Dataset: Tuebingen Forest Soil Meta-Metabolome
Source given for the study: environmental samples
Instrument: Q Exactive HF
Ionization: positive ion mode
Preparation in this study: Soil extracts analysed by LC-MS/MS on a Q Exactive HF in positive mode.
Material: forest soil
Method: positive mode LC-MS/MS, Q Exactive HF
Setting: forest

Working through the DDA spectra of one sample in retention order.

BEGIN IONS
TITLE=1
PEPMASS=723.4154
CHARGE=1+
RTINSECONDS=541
229.0704 401 C10H13O6+
187.0599 927 C8H11O5+
127.0390 965 C6H7O3+
109.0286 999 C6H5O2+
99.0443 215 C5H7O2+
97.0287 400 C5H5O2+
85.0288 347 C4H5O2+
81.0340 704 C5H5O+
74.0969 295
69.0340 220 C4H5O+
END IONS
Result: Composition C35H63O15+; not identified further. This ion alone may not settle the call.

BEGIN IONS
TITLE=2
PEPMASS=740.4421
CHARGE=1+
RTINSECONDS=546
247.0810 222 C10H15O7+
229.0706 261 C10H13O6+
187.0600 534 C8H11O5+
127.0390 686 C6H7O3+
109.0287 999 C6H5O2+
97.0288 706 C5H5O2+
81.0704 289 C6H9+
81.0340 467 C5H5O+
74.0970 384
69.0341 235 C4H5O+
END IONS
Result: Composition C35H66NO15+; not identified further.

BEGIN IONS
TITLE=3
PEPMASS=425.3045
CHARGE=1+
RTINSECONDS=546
301.1795 129 C19H25O3+
283.1691 133 C19H23O2+
265.1585 107 C19H21O+
191.1065 78 C12H15O2+
173.0961 221 C12H13O+
95.0859 63 C7H11+
83.0860 241 C6H11+
70.0738 60
69.0705 999 C5H9+
57.0706 168 C4H9+
END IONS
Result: Composition C28H41O3+; not identified further.

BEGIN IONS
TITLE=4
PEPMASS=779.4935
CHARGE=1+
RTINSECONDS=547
295.2418 250 C22H31+
121.1013 114
109.1014 331 C8H13+
107.0857 122 C8H11+
99.0808 408 C6H11O+
97.0288 999 C5H5O2+
95.0859 146 C7H11+
89.0602 129
81.0704 592 C6H9+
69.0341 190 C4H5O+
END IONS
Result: Composition C43H71O12+; not identified further.

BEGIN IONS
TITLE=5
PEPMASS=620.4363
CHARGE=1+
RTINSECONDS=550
277.2159 202 C18H29O2+
233.1898 201 C16H25O+
165.0910 87 C10H13O2+
147.0804 92
133.0859 462
121.0649 173 C8H9O+
89.0601 999 C4H9O2+
87.0445 145 C4H7O2+
71.0861 548 C5H11+
57.0705 358 C4H9+
END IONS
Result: Level 3: related to the [M+NH4]+ ion of Nonoxynol-9, CCCCCCCCCc1ccc(OCCOCCOCCOCCOCCOCCOCCOCCOCCO)cc1, with -CH2 (-14.0157 Da). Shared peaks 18, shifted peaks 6. That gives C32H58O10 ([M+NH4]+). Most simply one CH2 fewer (demethylated form or lower homolog), position undetermined. The formula is firmer than the structure.

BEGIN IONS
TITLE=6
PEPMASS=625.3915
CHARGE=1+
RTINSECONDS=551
625.3911 999 precursor
473.3445 135 C24H50NaO7+
191.1791 49 C14H23+
187.1118 65 C13H15O+
121.1012 75
109.1014 74 C8H13+
107.0857 67 C8H11+
95.0859 101 C7H11+
93.0702 52 C7H9+
81.0703 79 C6H9+
END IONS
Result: Likely formula C32H58O10 ([M+Na]+, ion C32H58NaO10+). This ion alone may not settle the call.

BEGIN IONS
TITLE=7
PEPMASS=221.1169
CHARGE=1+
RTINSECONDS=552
221.1165 639 precursor
203.1064 111 C13H15O2+
180.1098 123
179.1065 999 C11H15O2+
175.1117 168 C12H15O+
165.0545 919 C9H9O3+
161.0959 721 C11H13O+
137.0596 250 C8H9O2+
71.0497 140 C4H7O+
57.0705 340 C4H9+
END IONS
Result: Composition C13H17O3+; not identified further.

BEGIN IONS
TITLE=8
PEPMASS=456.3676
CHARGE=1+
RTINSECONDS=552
121.1012 102
109.1014 125 C8H13+
107.0858 119 C8H11+
95.0859 162 C7H11+
93.0702 92 C7H9+
83.0860 86 C6H11+
81.0704 145 C6H9+
74.0970 999
69.0705 163 C5H9+
57.0705 153 C4H9+
END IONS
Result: Composition C26H50NO5+; not identified further.
